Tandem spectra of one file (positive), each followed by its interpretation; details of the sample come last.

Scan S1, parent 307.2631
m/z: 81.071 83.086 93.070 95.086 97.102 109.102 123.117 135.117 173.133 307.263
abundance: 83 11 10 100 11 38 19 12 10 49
assignment: [C6H9+] [C6H11+] [C7H9+] [C7H11+] [C7H13+] [C8H13+] [C9H15+] - - [C20H35O2+ precursor]
ID: [M+H]+ of FA 20:3, C20H34O2; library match, given at the level the spectrum supports. The chain is known only by its carbons and double bonds. Compound class: fatty acid. RT 7.6 min.

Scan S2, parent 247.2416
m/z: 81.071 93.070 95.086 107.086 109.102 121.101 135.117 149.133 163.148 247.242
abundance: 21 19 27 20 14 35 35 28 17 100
assignment: [C6H9+] [C7H9+] [C7H11+] [C8H11+] [C8H13+] - - [C11H17+ loss of C7H14] [C12H19+ loss of C6H12] [C18H31+ precursor]
ID: Ion formula C18H31+; adduct and structure open. Estimated probability 1.00. RT 6.7 min.

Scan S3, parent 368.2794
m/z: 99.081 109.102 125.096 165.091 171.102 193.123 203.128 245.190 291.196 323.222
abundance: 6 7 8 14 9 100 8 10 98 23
assignment: [C6H11O+] [C8H13+] [C8H13O+] [C10H13O2+] [C9H15O3+] [C12H17O2+] [C10H19O4+] - [C18H27O3+ loss of C3H11NO] [C19H31O4+ loss of C2H7N]
ID: Ion formula probably C21H38NO4+. Estimated probability 0.64. RT 6.9 min.

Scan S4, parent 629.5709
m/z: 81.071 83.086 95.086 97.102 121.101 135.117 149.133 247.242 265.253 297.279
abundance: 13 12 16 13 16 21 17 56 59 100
assignment: [C6H9+] [C6H11+] [C7H11+] [C7H13+] - - [C11H17+] [C18H31+] [C18H33O+] [C19H37O2+]
ID: Ion formula C38H77O6+; adduct and structure open. Class: Fatty Acyls. Estimated probability 0.99. RT 7.5 min.

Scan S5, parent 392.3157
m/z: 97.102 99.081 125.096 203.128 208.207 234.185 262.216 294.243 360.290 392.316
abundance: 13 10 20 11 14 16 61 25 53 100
assignment: [C7H13+] [C6H11O+] [C8H13O+] - [C14H26N+] [C15H24NO+] [C17H28NO+] [C18H32NO2+ loss of C6H10O] [C23H38NO2+ loss of CH4O] [C24H42NO3+ precursor]
ID: Ion formula C24H42NO3+; adduct and structure open. Estimated probability 0.94. RT 7.9 min.

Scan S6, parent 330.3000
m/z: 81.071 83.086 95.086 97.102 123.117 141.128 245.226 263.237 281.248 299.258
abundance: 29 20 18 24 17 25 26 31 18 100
assignment: [C6H9+] [C6H11+] [C7H11+] [C7H13+] [C9H15+] [C9H17O+] [C18H29+ loss of CH11NO3] [C18H31O+ loss of CH9NO2] [C18H33O2+ loss of CH7NO] [C18H35O3+ loss of CH5N]
ID: Ion formula C19H40NO3+; adduct and structure open. Class: Fatty Acyls. Estimated probability 0.98. RT 7.7 min.

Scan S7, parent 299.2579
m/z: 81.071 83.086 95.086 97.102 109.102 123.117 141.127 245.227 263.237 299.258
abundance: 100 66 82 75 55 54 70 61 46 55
assignment: [C6H9+] [C6H11+] [C7H11+] [C7H13+] [C8H13+] [C9H15+] [C9H17O+] [C18H29+ loss of 3 H2O] [C18H31O+ loss of 2 H2O] [C18H35O3+ precursor]
ID: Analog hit: FA 18:2 | [M+H]+ | delta +18.0106 | +H2O. Ion formula C18H35O3+. Most simply water added: a hydrated form, or a less dehydrated ion of the same compound, position undetermined. Treat the relationship as a lead only. RT 6.9 min.

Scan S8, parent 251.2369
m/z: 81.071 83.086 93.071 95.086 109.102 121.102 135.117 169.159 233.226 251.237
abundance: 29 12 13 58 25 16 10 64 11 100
assignment: [C6H9+] [C6H11+] [C7H9+] [C7H11+] [C8H13+] - - [C11H21O+ loss of C6H10] [C17H29+ loss of H2O] [C17H31O+ precursor]
ID: Ion formula C17H31O+; adduct and structure open. Class: Organooxygen compounds. Estimated probability 1.00. RT 6.6 min.

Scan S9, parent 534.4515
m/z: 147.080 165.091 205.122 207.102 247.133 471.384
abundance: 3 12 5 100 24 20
assignment: - [C10H13O2+] [C13H17O2+] [C12H15O3+] [C15H19O3+] [C31H51O3+ loss of C2H9NO]
ID: Ion formula C33H60NO4+; adduct and structure open. Class: Prenol lipids. Estimated probability 0.99. RT 8.9 min.

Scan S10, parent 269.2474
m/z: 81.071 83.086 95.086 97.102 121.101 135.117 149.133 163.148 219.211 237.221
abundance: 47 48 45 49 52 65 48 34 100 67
assignment: [C6H9+] [C6H11+] [C7H11+] [C7H13+] - - - - [C16H27+ loss of CH6O2] [C16H29O+ loss of CH4O]
ID: Ion formula C17H33O2+; adduct and structure open. Class: Fatty Acyls. Estimated probability 1.00. RT 6.9 min.
Structure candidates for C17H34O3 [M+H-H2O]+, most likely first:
methyl 7-hydroxyhexadecanoate, CCCCCCCCCC(O)CCCCCC(=O)OC, p=0.07
methyl 10-hydroxyhexadecanoate, CCCCCCC(O)CCCCCCCCC(=O)OC, p=0.07
methyl 8-hydroxyhexadecanoate, CCCCCCCCC(O)CCCCCCC(=O)OC, p=0.06
methyl 6-hydroxyhexadecanoate, CCCCCCCCCCC(O)CCCCC(=O)OC, p=0.05
methyl 9-hydroxyhexadecanoate, CCCCCCCC(O)CCCCCCCC(=O)OC, p=0.03
something else, p=0.72

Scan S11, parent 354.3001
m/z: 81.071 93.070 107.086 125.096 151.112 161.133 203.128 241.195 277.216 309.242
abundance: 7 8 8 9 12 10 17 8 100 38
assignment: [C6H9+] [C7H9+] [C8H11+] [C8H13O+] [C10H15O+] [C12H17+] - [C18H25+] [C18H29O2+ loss of C3H11NO] [C19H33O3+ loss of C2H7N]
ID: Ion formula C21H40NO3+; adduct and structure open. Estimated probability 0.97. RT 7.2 min.

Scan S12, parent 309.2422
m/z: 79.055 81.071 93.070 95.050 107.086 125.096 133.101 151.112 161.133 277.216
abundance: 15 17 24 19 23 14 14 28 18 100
assignment: [C6H7+] [C6H9+] [C7H9+] [C6H7O+] [C8H11+] [C8H13O+] [C10H13+] [C10H15O+] [C12H17+] [C18H29O2+ loss of CH4O]
ID: Ion formula C19H33O3+; adduct and structure open. Class: Fatty Acyls. Estimated probability 1.00. RT 7.3 min.

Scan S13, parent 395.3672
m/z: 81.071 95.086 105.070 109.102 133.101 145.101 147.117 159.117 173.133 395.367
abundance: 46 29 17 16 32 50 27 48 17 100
assignment: [C6H9+] [C7H11+] [C8H9+] [C8H13+] [C10H13+] [C11H13+] [C11H15+] [C12H15+] [C13H17+] [C29H47+ precursor]
ID: Ion formula probably C29H47+. Class: Steroids and steroid derivatives. Estimated probability 0.88. RT 8.3 min.

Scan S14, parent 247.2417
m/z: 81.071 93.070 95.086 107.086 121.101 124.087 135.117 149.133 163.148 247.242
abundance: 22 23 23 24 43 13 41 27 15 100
assignment: [C6H9+] [C7H9+] [C7H11+] [C8H11+] - - - [C11H17+ loss of C7H14] [C12H19+ loss of C6H12] [C18H31+ precursor]
ID: Ion formula C18H31+; adduct and structure open. Estimated probability 1.00. RT 7.5 min.

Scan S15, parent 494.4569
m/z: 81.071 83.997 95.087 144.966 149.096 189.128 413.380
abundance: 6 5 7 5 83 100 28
assignment: [C6H9+] - [C7H11+] - [C10H13O+] [C13H17O+] [C29H49O+ loss of C2H11NO2]
ID: Ion formula C31H60NO3+; adduct and structure open. Class: Prenol lipids. Estimated probability 0.96. RT 7.3 min.

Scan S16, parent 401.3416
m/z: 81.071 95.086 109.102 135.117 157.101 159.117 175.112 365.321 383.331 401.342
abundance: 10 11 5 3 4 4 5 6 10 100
assignment: [C6H9+] [C7H11+] [C8H13+] - [C12H13+] [C12H15+] [C12H15O+] [C27H41+ loss of 2 H2O] [C27H43O+ loss of H2O] [C27H45O2+ precursor]
ID: Neutral formula C27H44O2 ([M+H]+); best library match 7-Oxocholesterol, SMILES CC(C)CCCC(C)C1CCC2C3C(=O)C=C4CC(O)CCC4(C)C3CCC12C. Ambiguous: Calcidiol (C=C1CCC(O)CC1=CC=C1CCCC2(C)C1CCC2C(C)CCCC(C)(C)O) fits too. Belongs to Lipids and lipid-like molecules > Steroids and steroid derivatives. RT 8.1 min.

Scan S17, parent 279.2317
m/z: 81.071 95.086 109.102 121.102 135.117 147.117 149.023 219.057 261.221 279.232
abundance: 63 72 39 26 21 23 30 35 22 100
assignment: [C6H9+] [C7H11+] [C8H13+] - - [C11H15+] - - [C18H29O+ loss of H2O] [C18H31O2+ precursor]
ID: Ion formula C18H31O2+; adduct and structure open. Possibly formed in the source. Estimated probability 1.00. RT 7.4 min.

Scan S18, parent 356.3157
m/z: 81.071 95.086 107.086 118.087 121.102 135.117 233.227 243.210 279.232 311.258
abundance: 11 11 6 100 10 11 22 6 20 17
assignment: [C6H9+] [C7H11+] [C8H11+] [C5H12NO2+] - - - - [C18H31O2+ loss of C3H11NO] -
ID: Likely formula C21H41NO3 ([M+H]+, ion C21H42NO3+). Class: Carboxylic acids and derivatives. Estimated probability 0.92. RT 7.5 min.
Structure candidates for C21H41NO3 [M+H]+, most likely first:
N-Palmitoyl valine, CCCCCCCCCCCCCCCC(=O)NC(C(=O)O)C(C)C, p=0.22
something else, p=0.78

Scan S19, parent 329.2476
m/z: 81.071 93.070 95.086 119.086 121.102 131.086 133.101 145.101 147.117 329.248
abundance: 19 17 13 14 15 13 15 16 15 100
assignment: [C6H9+] [C7H9+] [C7H11+] [C9H11+] - [C10H11+] [C10H13+] [C11H13+] [C11H15+] [C22H33O2+ precursor]
ID: Ion formula C22H33O2+; adduct and structure open. Class: Fatty Acyls. Estimated probability 1.00. RT 7.4 min.

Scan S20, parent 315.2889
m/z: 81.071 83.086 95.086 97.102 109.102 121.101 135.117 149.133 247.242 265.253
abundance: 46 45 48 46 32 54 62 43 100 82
assignment: [C6H9+] [C6H11+] [C7H11+] [C7H13+] [C8H13+] - - [C11H17+] [C18H31+ loss of CH8O3] [C18H33O+ loss of CH6O2]
ID: Likely formula C19H38O3 ([M+H]+, ion C19H39O3+). Class: Fatty Acyls. Estimated probability 0.97. RT 7.5 min.

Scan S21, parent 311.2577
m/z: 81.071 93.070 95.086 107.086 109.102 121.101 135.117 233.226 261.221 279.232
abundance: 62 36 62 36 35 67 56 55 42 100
assignment: [C6H9+] [C7H9+] [C7H11+] [C8H11+] [C8H13+] - - [C17H29+ loss of C2H6O3] [C18H29O+ loss of CH6O2] [C18H31O2+ loss of CH4O]
ID: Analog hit: FA 18:2;O | [M+H]+ | delta +14.0157 | +CH2. Ion C19H35O3+, neutral C19H34O3. Reads as one more CH2 (methylated form or homolog). Treat the relationship as a lead only. May be an in-source fragment of S18. RT 7.5 min.

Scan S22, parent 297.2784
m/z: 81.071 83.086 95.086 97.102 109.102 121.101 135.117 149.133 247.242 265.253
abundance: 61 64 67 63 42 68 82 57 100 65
assignment: [C6H9+] [C6H11+] [C7H11+] [C7H13+] [C8H13+] - - [C11H17+] [C18H31+ loss of CH6O2] [C18H33O+ loss of CH4O]
ID: Ion formula C19H37O2+; adduct and structure open. Class: Fatty Acyls. Estimated probability 1.00. RT 7.5 min.

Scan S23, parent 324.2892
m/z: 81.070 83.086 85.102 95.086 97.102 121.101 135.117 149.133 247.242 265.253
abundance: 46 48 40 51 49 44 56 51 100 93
assignment: [C6H9+] [C6H11+] [C6H13+] [C7H11+] [C7H13+] - - [C11H17+] [C18H31+ loss of C2H7NO2] [C18H33O+ loss of C2H5NO]
ID: Ion formula C20H38NO2+; adduct and structure open. Estimated probability 0.98. RT 6.7 min.

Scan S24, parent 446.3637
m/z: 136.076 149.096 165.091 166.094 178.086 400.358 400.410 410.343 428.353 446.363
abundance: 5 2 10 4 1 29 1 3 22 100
assignment: [C8H10NO+] [C10H13O+] [C10H13O2+] - [C10H12NO2+] [C27H46NO+ loss of CH2O2] - [C28H44NO+ loss of 2 H2O] [C28H46NO2+ loss of H2O] [C28H48NO3+ precursor]
ID: Ion formula C28H48NO3+; adduct and structure open. Estimated probability 0.92. RT 7.6 min.

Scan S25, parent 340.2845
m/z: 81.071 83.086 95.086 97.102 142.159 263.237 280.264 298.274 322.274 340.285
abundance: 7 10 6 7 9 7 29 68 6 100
assignment: [C6H9+] [C6H11+] [C7H11+] [C7H13+] [C9H20N+] [C18H31O+ loss of C2H7NO2] [C18H34NO+ loss of C2H4O2] [C18H36NO2+ loss of C2H2O] [C20H36NO2+ loss of H2O] [C20H38NO3+ precursor]
ID: Ion formula C20H38NO3+; adduct and structure open. Estimated probability 0.99. RT 7.0 min.

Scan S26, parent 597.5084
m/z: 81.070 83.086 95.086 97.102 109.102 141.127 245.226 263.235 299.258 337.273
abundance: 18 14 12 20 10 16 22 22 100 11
assignment: [C6H9+] [C6H11+] [C7H11+] [C7H13+] [C8H13+] [C9H17O+] [C18H29+] - [C18H35O3+] [C21H37O3+]
ID: Ion formula C36H69O6+; adduct and structure open. Class: Fatty Acyls. Estimated probability 1.00. RT 6.9 min.

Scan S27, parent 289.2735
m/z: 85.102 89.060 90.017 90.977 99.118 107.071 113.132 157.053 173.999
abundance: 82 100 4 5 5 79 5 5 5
assignment: [C6H13+] - - - [C7H15+] [C4H11O3+] [C8H17+] - -
ID: Likely formula C17H36O3 ([M+H]+, ion C17H37O3+). Estimated probability 0.98. RT 6.9 min.

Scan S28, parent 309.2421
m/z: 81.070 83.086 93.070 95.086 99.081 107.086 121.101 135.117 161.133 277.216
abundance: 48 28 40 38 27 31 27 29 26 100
assignment: [C6H9+] [C6H11+] [C7H9+] [C7H11+] [C6H11O+] [C8H11+] - - [C12H17+] [C18H29O2+ loss of CH4O]
ID: Ion formula C19H33O3+; adduct and structure open. Class: Fatty Acyls. Estimated probability 1.00. RT 6.5 min.

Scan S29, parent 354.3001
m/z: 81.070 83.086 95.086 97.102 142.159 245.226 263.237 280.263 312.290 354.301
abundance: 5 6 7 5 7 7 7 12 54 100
assignment: [C6H9+] [C6H11+] [C7H11+] [C7H13+] [C9H20N+] - [C18H31O+ loss of C3H9NO2] - [C19H38NO2+ loss of C2H2O] [C21H40NO3+ precursor]
ID: Ion formula C21H40NO3+; adduct and structure open. Estimated probability 0.98. RT 7.8 min.

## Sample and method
Organism: Mus musculus
Mass spectrometer: Q Exactive
Preparation in this study: Fecal pellets extracted with methanol-water (4:1), sulfadimethoxine internal standard; reverse-phase C18 microflow LC-MS, Q Exactive, ESI positive.
Run details: health: healthy; treatment: iron-supplemented diet (0.6% Fe); material: feces; diet phase: returned to normal diet; time: day 19; extract: methanol-water (4:1); method: C18 reverse phase, ESI positive, Q Exactive, microflow
Title: 09182020 Mouse diet study microflow
MassIVE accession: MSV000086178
